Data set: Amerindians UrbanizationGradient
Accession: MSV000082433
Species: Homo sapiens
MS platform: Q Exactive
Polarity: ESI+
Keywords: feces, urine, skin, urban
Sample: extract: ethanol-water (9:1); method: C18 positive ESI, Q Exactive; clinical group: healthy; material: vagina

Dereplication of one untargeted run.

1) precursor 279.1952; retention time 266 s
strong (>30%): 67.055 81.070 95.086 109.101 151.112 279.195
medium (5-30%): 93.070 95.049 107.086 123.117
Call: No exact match. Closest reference: FA 18:3;O ([M+H]+ 295.2268), shifted by -16.0313 (-CH4). Ion C17H27O3+, neutral C17H26O3. The link is tentative.
Peaks:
  279.195 = precursor
  151.112 = C10H15O+ (C7H12O2 lost)
  123.117 = C9H15+ (C8H12O3 lost)
  109.101 = C8H13+ (C9H14O3 lost)
  107.086 = C8H11+ (C9H16O3 lost)
  95.086 = C7H11+ (C10H16O3 lost)
  95.049 = C6H7O+ (C11H20O2 lost)
  93.070 = C7H9+ (C10H18O3 lost)
  81.070 = C6H9+ (C11H18O3 lost)
  67.055 = C5H7+

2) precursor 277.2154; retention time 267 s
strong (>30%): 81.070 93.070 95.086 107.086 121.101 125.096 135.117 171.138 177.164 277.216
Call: Ion formula C18H29O2+; adduct and structure open.
Peaks:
  277.216 = precursor
  177.164 = C13H21+ (C5H8O2 lost)
  171.138 = C10H19O2+ (C8H10 lost)
  135.117 = C10H15+ (C8H14O2 lost)
  125.096 = C8H13O+ (C10H16O lost)
  107.086 = C8H11+ (C10H18O2 lost)
  95.086 = C7H11+ (C11H18O2 lost)
  93.070 = C7H9+ (C11H20O2 lost)
  81.070 = C6H9+ (C12H20O2 lost)

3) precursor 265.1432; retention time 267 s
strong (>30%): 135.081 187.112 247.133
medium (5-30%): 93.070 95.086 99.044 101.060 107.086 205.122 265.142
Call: Ion formula C15H21O4+; adduct and structure open.
Peaks:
  265.142 = precursor
  247.133 = C15H19O3+ (H2O lost)
  205.122 = C13H17O2+ (C2H4O2 lost)
  187.112 = C13H15O+ (C2H6O3 lost)
  135.081 = C9H11O+ (C6H10O3 lost)
  107.086 = C8H11+ (C7H10O4 lost)
  101.060 = C5H9O2+ (C10H12O2 lost)
  99.044 = C5H7O2+ (C10H14O2 lost)
  95.086 = C7H11+ (C8H10O4 lost)
  93.070 = C7H9+ (C8H12O4 lost)

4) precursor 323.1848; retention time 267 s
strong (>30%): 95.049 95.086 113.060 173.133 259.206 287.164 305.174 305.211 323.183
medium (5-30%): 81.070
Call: Best ion formula, uncertain: C18H27O5+. This ion alone may not settle the call.
Peaks:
  323.183 = precursor
  305.174 = C18H25O4+ (H2O lost)
  287.164 = C18H23O3+ (2 H2O lost)
  173.133 = C13H17+ (C5H10O5 lost)
  113.060 = C6H9O2+
  95.086 = C7H11+
  95.049 = C6H7O+
  81.070 = C6H9+

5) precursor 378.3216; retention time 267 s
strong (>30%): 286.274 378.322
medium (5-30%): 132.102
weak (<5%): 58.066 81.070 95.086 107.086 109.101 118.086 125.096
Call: Ion formula C20H44NO5+; adduct and structure open.
Peaks:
  378.322 = precursor
  286.274 = C17H36NO2+ (C3H8O3 lost)
  132.102 = C6H14NO2+
  125.096 = C8H13O+
  118.086 = C5H12NO2+
  109.101 = C8H13+
  107.086 = C8H11+
  95.086 = C7H11+
  81.070 = C6H9+
  58.066 = C3H8N+

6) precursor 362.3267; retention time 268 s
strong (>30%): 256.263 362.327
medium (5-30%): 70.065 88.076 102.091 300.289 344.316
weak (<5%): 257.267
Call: Ion formula C20H44NO4+; adduct and structure open.
Peaks:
  362.327 = precursor
  344.316 = C20H42NO3+ (H2O lost)
  300.289 = C18H38NO2+ (C2H6O2 lost)
  256.263 = C16H34NO+ (C4H10O3 lost)
  102.091 = C5H12NO+
  88.076 = C4H10NO+
  70.065 = C4H8N+

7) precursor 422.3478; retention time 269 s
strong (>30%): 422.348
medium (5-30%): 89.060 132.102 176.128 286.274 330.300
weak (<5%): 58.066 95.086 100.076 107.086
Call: Ion formula C22H48NO6+; adduct and structure open.
Peaks:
  422.348 = precursor
  330.300 = C19H40NO3+ (C3H8O3 lost)
  286.274 = C17H36NO2+ (C5H12O4 lost)
  176.128 = C8H18NO3+
  132.102 = C6H14NO2+
  107.086 = C8H11+
  100.076 = C5H10NO+
  95.086 = C7H11+
  58.066 = C3H8N+

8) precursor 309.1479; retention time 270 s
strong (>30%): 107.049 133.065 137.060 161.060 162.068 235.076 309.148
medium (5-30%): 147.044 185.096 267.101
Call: Ion formula C20H21O3+; adduct and structure open.
Peaks:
  309.148 = precursor
  267.101 = C17H15O3+ (C3H6 lost)
  235.076 = C16H11O2+ (C4H10O lost)
  185.096 = C13H13O+ (C7H8O2 lost)
  162.068 = C10H10O2+•
  161.060 = C10H9O2+ (C10H12O lost)
  147.044 = C9H7O2+ (C11H14O lost)
  137.060 = C8H9O2+ (C12H12O lost)
  133.065 = C9H9O+ (C11H12O2 lost)
  107.049 = C7H7O+

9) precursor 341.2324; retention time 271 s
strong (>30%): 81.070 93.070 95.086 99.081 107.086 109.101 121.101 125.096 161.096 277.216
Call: Ion formula C19H33O5+; adduct and structure open.
Peaks:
  277.216 = C18H29O2+ (CH2O2 + H2O lost)
  161.096 = C11H13O+ (C8H20O4 lost)
  125.096 = C8H13O+
  109.101 = C8H13+
  107.086 = C8H11+
  99.081 = C6H11O+
  95.086 = C7H11+
  93.070 = C7H9+
  81.070 = C6H9+

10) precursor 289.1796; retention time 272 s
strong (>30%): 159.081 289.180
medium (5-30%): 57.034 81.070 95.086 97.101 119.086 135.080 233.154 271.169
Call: Ion formula C18H25O3+; adduct and structure open. Possibly formed in the source.
Peaks:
  289.180 = precursor
  271.169 = C18H23O2+ (H2O lost)
  233.154 = C15H21O2+ (C3H4O lost)
  159.081 = C11H11O+ (C7H14O2 lost)
  135.080 = C9H11O+ (C9H14O2 lost)
  119.086 = C9H11+ (C9H14O3 lost)
  97.101 = C7H13+ (C11H12O3 lost)
  95.086 = C7H11+ (C11H14O3 lost)
  81.070 = C6H9+
  57.034 = C3H5O+

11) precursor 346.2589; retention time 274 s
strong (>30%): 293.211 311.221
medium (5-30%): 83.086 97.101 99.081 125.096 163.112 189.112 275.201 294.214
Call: Ion C18H36NO5+, likely [M+NH4]+ of C18H32O5; structure open.
Peaks:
  311.221 = C18H31O4+ (H2O + NH3 lost)
  293.211 = C18H29O3+ (2 H2O + NH3 lost)
  275.201 = C18H27O2+ (H9NO3 lost)
  189.112 = C9H17O4+ (C9H19NO lost)
  163.112 = C11H15O+ (C7H21NO4 lost)
  125.096 = C8H13O+
  99.081 = C6H11O+
  97.101 = C7H13+
  83.086 = C6H11+

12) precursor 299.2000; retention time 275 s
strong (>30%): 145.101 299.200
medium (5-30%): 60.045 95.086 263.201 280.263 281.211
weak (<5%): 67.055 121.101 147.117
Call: Ion formula C20H27O2+; adduct and structure open.
Peaks:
  299.200 = precursor
  147.117 = C11H15+ (C9H12O2 lost)
  145.101 = C11H13+ (C9H14O2 lost)
  95.086 = C7H11+
  67.055 = C5H7+
Ranked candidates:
  0.24 CC(C)(O)c1ccc2c(c1)CCC1C(C)(C(=O)O)CCCC21C as [M+H-H2O]+
  0.05 C=CCc1ccc2c(c1)CCC1C(C)(C(=O)O)CCCC21C as [M+H]+
  0.04 3,4-didehydroretinoic acid, CC(C=CC1=C(C)C=CCC1(C)C)=CC=CC(C)=CC(=O)O as [M+H]+
  0.67 not listed

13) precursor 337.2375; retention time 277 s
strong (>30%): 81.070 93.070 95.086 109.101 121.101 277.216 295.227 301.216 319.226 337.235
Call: Ion formula C20H33O4+; adduct and structure open.
Peaks:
  337.235 = precursor
  319.226 = C20H31O3+ (H2O lost)
  301.216 = C20H29O2+ (2 H2O lost)
  295.227 = C18H31O3+ (C2H2O lost)
  277.216 = C18H29O2+ (C2H4O2 lost)
  109.101 = C8H13+
  95.086 = C7H11+
  93.070 = C7H9+
  81.070 = C6H9+

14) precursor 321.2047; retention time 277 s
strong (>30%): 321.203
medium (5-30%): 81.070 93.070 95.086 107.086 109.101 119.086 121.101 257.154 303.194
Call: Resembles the [M+H-H2O]+ spectrum of FA 18:3;O2 (m/z 293.2111); the precursor differs by +CO. That gives C19H29O4+. The scaffold is a hypothesis.
Peaks:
  321.203 = precursor
  303.194 = C19H27O3+ (H2O lost)
  119.086 = C9H11+
  109.101 = C8H13+
  107.086 = C8H11+
  95.086 = C7H11+
  93.070 = C7H9+
  81.070 = C6H9+

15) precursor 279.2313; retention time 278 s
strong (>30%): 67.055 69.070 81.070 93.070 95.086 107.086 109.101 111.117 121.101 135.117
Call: Ion formula C18H31O2+; adduct and structure open. Class: Fatty Acyls.
Peaks:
  135.117 = C10H15+ (C8H16O2 lost)
  111.117 = C8H15+ (C10H16O2 lost)
  109.101 = C8H13+ (C10H18O2 lost)
  107.086 = C8H11+ (C10H20O2 lost)
  95.086 = C7H11+ (C11H20O2 lost)
  93.070 = C7H9+ (C11H22O2 lost)
  81.070 = C6H9+ (C12H22O2 lost)
  69.070 = C5H9+
  67.055 = C5H7+

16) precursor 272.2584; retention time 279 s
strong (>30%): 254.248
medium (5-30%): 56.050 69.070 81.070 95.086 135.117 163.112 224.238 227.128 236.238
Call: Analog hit: SPB 17:1;O2 | [M+H]+ | delta -14.0157 | -CH2. Formula C16H33NO2, [M+H]+. Suggests one CH2 fewer (demethylated form or lower homolog). The formula is firmer than the structure.
Peaks:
  254.248 = C16H32NO+ (H2O lost)
  236.238 = C16H30N+ (2 H2O lost)
  224.238 = C15H30N+ (CH4O2 lost)
  135.117 = C10H15+ (C6H19NO2 lost)
  95.086 = C7H11+ (C9H23NO2 lost)
  81.070 = C6H9+ (C10H25NO2 lost)
  69.070 = C5H9+
  56.050 = C3H6N+

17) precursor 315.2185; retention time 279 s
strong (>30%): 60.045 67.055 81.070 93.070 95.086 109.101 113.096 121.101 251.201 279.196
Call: Ion formula C17H31O5+; adduct and structure open.
Peaks:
  279.196 = C17H27O3+ (2 H2O lost)
  251.201 = C16H27O2+ (CH2O2 + H2O lost)
  113.096 = C7H13O+
  109.101 = C8H13+
  95.086 = C7H11+
  93.070 = C7H9+
  81.070 = C6H9+
  67.055 = C5H7+

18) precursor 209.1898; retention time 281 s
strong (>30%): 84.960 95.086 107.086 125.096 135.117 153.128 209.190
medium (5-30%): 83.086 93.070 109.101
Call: Ion formula C14H25O+; adduct and structure open.
Peaks:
  209.190 = precursor
  153.128 = C10H17O+ (C4H8 lost)
  135.117 = C10H15+ (C4H10O lost)
  125.096 = C8H13O+ (C6H12 lost)
  109.101 = C8H13+ (C6H12O lost)
  107.086 = C8H11+ (C6H14O lost)
  95.086 = C7H11+ (C7H14O lost)
  93.070 = C7H9+ (C7H16O lost)
  83.086 = C6H11+ (C8H14O lost)
Ranked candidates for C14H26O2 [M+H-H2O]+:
  0.30 2,4,7,9-Tetramethyl-5-decyne-4,7-diol, CC(C)CC(C)(O)C#CC(C)(O)CC(C)C
  0.70 not listed

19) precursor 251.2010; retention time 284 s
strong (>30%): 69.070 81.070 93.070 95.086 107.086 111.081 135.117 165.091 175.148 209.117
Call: Ion formula C16H27O2+; adduct and structure open.
Peaks:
  175.148 = C13H19+ (C3H8O2 lost)
  165.091 = C10H13O2+ (C6H14 lost)
  135.117 = C10H15+ (C6H12O2 lost)
  111.081 = C7H11O+ (C9H16O lost)
  107.086 = C8H11+ (C8H16O2 lost)
  95.086 = C7H11+ (C9H16O2 lost)
  93.070 = C7H9+ (C9H18O2 lost)
  81.070 = C6H9+ (C10H18O2 lost)
  69.070 = C5H9+ (C11H18O2 lost)

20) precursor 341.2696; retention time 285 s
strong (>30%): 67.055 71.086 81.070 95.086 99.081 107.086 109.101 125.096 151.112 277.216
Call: Best ion formula, uncertain: C20H37O4+.
Peaks:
  277.216 = C18H29O2+ (C2H8O2 lost)
  151.112 = C10H15O+ (C10H22O3 lost)
  125.096 = C8H13O+
  109.101 = C8H13+
  107.086 = C8H11+
  99.081 = C6H11O+
  95.086 = C7H11+
  81.070 = C6H9+
  71.086 = C5H11+
  67.055 = C5H7+

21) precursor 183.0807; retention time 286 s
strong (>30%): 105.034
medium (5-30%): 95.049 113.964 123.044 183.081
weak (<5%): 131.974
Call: Benzophenone, O=C(c1ccccc1)c1ccccc1; C13H10O, [M+H]+. No standard was run. Class: Benzene and substituted derivatives.
Peaks:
  183.081 = precursor
  105.034 = C7H5O+ benzoyl
  95.049 = C6H7O+ (C7H4 lost)
Ranked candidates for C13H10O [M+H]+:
  0.94 Benzophenone, O=C(c1ccccc1)c1ccccc1
  0.06 not listed

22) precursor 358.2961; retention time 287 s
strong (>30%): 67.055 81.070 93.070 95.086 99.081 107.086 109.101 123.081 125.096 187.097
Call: Ion C20H40NO4+, likely [M+NH4]+ of C20H36O4; structure open.
Peaks:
  187.097 = C9H15O4+ (C11H25N lost)
  125.096 = C8H13O+
  123.081 = C8H11O+
  109.101 = C8H13+
  107.086 = C8H11+
  99.081 = C6H11O+
  95.086 = C7H11+
  93.070 = C7H9+
  81.070 = C6H9+
  67.055 = C5H7+

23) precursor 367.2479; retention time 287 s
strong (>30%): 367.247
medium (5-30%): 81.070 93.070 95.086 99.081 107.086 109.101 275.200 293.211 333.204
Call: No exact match. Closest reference: FA 18:2;O3 ([M+H-H2O]+ 311.2217), shifted by +56.0262 (+C3H4O). That gives C21H35O5+. The scaffold is a hypothesis.
Peaks:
  367.247 = precursor
  293.211 = C18H29O3+ (C3H6O2 lost)
  275.200 = C18H27O2+ (C3H8O3 lost)
  109.101 = C8H13+
  107.086 = C8H11+
  95.086 = C7H11+
  93.070 = C7H9+
  81.070 = C6H9+

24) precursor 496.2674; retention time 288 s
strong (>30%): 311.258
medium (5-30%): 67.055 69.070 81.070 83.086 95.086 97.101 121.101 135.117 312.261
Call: Ion formula C22H43NO9P+; adduct and structure open.
Peaks:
  311.258 = C19H35O3+ (C3H8NO6P lost)
  135.117 = C10H15+
  97.101 = C7H13+
  95.086 = C7H11+
  83.086 = C6H11+
  81.070 = C6H9+
  69.070 = C5H9+
  67.055 = C5H7+

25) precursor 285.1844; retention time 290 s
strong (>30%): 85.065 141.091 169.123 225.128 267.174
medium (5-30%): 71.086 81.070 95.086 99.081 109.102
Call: Best ion formula, uncertain: C19H25O2+. Possibly formed in the source.
Peaks:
  267.174 = C19H23O+ (H2O lost)
  225.128 = C16H17O+ (C3H8O lost)
  169.123 = C10H17O2+ (C9H8 lost)
  141.091 = C8H13O2+ (C11H12 lost)
  109.102 = C8H13+ (C11H12O2 lost)
  99.081 = C6H11O+ (C13H14O lost)
  95.086 = C7H11+ (C12H14O2 lost)
  85.065 = C5H9O+
  81.070 = C6H9+
  71.086 = C5H11+

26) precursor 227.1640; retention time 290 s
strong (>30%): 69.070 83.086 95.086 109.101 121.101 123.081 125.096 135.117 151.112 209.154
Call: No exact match. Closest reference: Walleminone, C=C1CC(O)C(O)C(C)C(=O)CC2C1CC2(C)C ([M+H]+ 253.1798), shifted by -26.0157 (-C2H2). That gives C13H22O3 ([M+H]+). The formula is firmer than the structure.
Peaks:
  209.154 = C13H21O2+ (H2O lost)
  151.112 = C10H15O+ (C3H8O2 lost)
  135.117 = C10H15+ (C3H8O3 lost)
  125.096 = C8H13O+ (C5H10O2 lost)
  123.081 = C8H11O+ (C5H12O2 lost)
  109.101 = C8H13+ (C5H10O3 lost)
  95.086 = C7H11+ (C6H12O3 lost)
  83.086 = C6H11+ (C7H12O3 lost)
  69.070 = C5H9+ (C8H14O3 lost)

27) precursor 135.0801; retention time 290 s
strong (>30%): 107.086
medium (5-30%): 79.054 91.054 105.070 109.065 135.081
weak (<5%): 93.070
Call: Ion formula C9H11O+; adduct and structure open.
Peaks:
  135.081 = precursor
  109.065 = C7H9O+ (C2H2 lost)
  107.086 = C8H11+ (CO lost)
  105.070 = C8H9+ (CH2O lost)
  93.070 = C7H9+ (C2H2O lost)
  91.054 = C7H7+ (C2H4O lost)
  79.054 = C6H7+ (C3H4O lost)

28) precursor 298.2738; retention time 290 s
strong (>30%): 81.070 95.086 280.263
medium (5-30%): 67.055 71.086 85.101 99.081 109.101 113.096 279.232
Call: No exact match. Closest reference: SPB 17:1;O2 ([M+H]+ 286.2741), shifted by +12.0000 (+C). So [M+H]+ of C18H35NO2. The formula is firmer than the structure.
Peaks:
  280.263 = C18H34NO+ (H2O lost)
  109.101 = C8H13+ (C10H23NO2 lost)
  95.086 = C7H11+
  85.101 = C6H13+
  81.070 = C6H9+
  71.086 = C5H11+
  67.055 = C5H7+

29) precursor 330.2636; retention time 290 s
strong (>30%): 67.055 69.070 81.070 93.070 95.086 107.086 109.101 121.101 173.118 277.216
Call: Ion C18H36NO4+, likely [M+NH4]+ of C18H32O4; structure open.
Peaks:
  277.216 = C18H29O2+ (2 H2O + NH3 lost)
  173.118 = C9H17O3+ (C9H19NO lost)
  109.101 = C8H13+
  107.086 = C8H11+
  95.086 = C7H11+
  93.070 = C7H9+
  81.070 = C6H9+
  69.070 = C5H9+
  67.055 = C5H7+

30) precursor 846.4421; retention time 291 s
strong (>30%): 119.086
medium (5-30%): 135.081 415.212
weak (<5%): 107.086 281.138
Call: Not annotated.

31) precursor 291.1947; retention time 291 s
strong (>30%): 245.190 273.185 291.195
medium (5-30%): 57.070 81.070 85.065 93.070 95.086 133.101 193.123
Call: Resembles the [M+H]+ spectrum of FA 18:4 (m/z 277.2162); the precursor differs by +O -H2. So [M+H]+ of C18H26O3. The formula is firmer than the structure.
Peaks:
  291.195 = precursor
  273.185 = C18H25O2+ (H2O lost)
  193.123 = C12H17O2+ (C6H10O lost)
  133.101 = C10H13+ (C8H14O3 lost)
  95.086 = C7H11+ (C11H16O3 lost)
  93.070 = C7H9+ (C11H18O3 lost)
  85.065 = C5H9O+
  81.070 = C6H9+
  57.070 = C4H9+

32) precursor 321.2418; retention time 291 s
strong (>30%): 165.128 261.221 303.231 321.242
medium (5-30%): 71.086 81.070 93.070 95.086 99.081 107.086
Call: Ion formula C20H33O3+; adduct and structure open.
Peaks:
  321.242 = precursor
  303.231 = C20H31O2+ (H2O lost)
  261.221 = C18H29O+ (C2H4O2 lost)
  165.128 = C11H17O+ (C9H16O2 lost)
  107.086 = C8H11+
  99.081 = C6H11O+
  95.086 = C7H11+
  93.070 = C7H9+
  81.070 = C6H9+
  71.086 = C5H11+

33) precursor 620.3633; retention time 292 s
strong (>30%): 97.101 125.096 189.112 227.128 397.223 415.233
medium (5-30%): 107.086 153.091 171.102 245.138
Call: Best ion formula, uncertain: C30H54NO12+.
Peaks:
  415.233 = C21H35O8+
  397.223 = C21H33O7+
  245.138 = C12H21O5+
  227.128 = C12H19O4+
  189.112 = C9H17O4+
  171.102 = C9H15O3+
  153.091 = C9H13O2+
  125.096 = C8H13O+
  107.086 = C8H11+
  97.101 = C7H13+

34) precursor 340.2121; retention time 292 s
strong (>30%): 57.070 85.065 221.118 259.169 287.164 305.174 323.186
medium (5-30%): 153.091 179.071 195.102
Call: Ion C18H30NO5+, likely [M+NH4]+ of C18H26O5; structure open.
Peaks:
  323.186 = C18H27O5+ (NH3 lost)
  305.174 = C18H25O4+ (H2O + NH3 lost)
  287.164 = C18H23O3+ (2 H2O + NH3 lost)
  259.169 = C17H23O2+ (CH7NO3 lost)
  221.118 = C13H17O3+ (C5H13NO2 lost)
  195.102 = C11H15O3+ (C7H15NO2 lost)
  179.071 = C10H11O3+ (C8H19NO2 lost)
  153.091 = C9H13O2+ (C9H17NO3 lost)
  85.065 = C5H9O+
  57.070 = C4H9+

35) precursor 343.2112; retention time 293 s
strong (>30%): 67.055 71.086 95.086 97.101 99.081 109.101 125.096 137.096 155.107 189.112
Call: Ion formula C18H31O6+; adduct and structure open.
Peaks:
  189.112 = C9H17O4+ (C9H14O2 lost)
  155.107 = C9H15O2+ (C9H16O4 lost)
  137.096 = C9H13O+
  125.096 = C8H13O+
  109.101 = C8H13+
  99.081 = C6H11O+
  97.101 = C7H13+
  95.086 = C7H11+
  71.086 = C5H11+
  67.055 = C5H7+

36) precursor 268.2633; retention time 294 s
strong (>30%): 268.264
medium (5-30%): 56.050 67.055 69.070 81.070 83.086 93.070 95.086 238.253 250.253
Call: Ion formula C17H34NO+; adduct and structure open.
Peaks:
  268.264 = precursor
  250.253 = C17H32N+ (H2O lost)
  238.253 = C16H32N+ (CH2O lost)
  95.086 = C7H11+ (C10H23NO lost)
  93.070 = C7H9+ (C10H25NO lost)
  83.086 = C6H11+ (C11H23NO lost)
  81.070 = C6H9+ (C11H25NO lost)
  69.070 = C5H9+ (C12H25NO lost)
  67.055 = C5H7+
  56.050 = C3H6N+

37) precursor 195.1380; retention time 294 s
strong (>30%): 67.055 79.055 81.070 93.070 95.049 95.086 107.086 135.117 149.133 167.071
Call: Ion formula C12H19O2+; adduct and structure open.
Peaks:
  149.133 = C11H17+ (CH2O2 lost)
  135.117 = C10H15+ (C2H4O2 lost)
  107.086 = C8H11+ (C4H8O2 lost)
  95.086 = C7H11+ (C5H8O2 lost)
  95.049 = C6H7O+ (C6H12O lost)
  93.070 = C7H9+ (C5H10O2 lost)
  81.070 = C6H9+ (C6H10O2 lost)
  79.055 = C6H7+ (C6H12O2 lost)
  67.055 = C5H7+ (C7H12O2 lost)

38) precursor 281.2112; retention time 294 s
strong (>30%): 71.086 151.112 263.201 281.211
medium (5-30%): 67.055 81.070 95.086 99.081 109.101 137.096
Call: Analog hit: FA 18:3;O2 | [M+H-H2O]+ | delta -12.0000 | -C. That gives C17H29O3+. The scaffold is a hypothesis.
Peaks:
  281.211 = precursor
  263.201 = C17H27O2+ (H2O lost)
  151.112 = C10H15O+ (C7H14O2 lost)
  137.096 = C9H13O+ (C8H16O2 lost)
  109.101 = C8H13+ (C9H16O3 lost)
  99.081 = C6H11O+ (C11H18O2 lost)
  95.086 = C7H11+ (C10H18O3 lost)
  81.070 = C6H9+
  71.086 = C5H11+
  67.055 = C5H7+
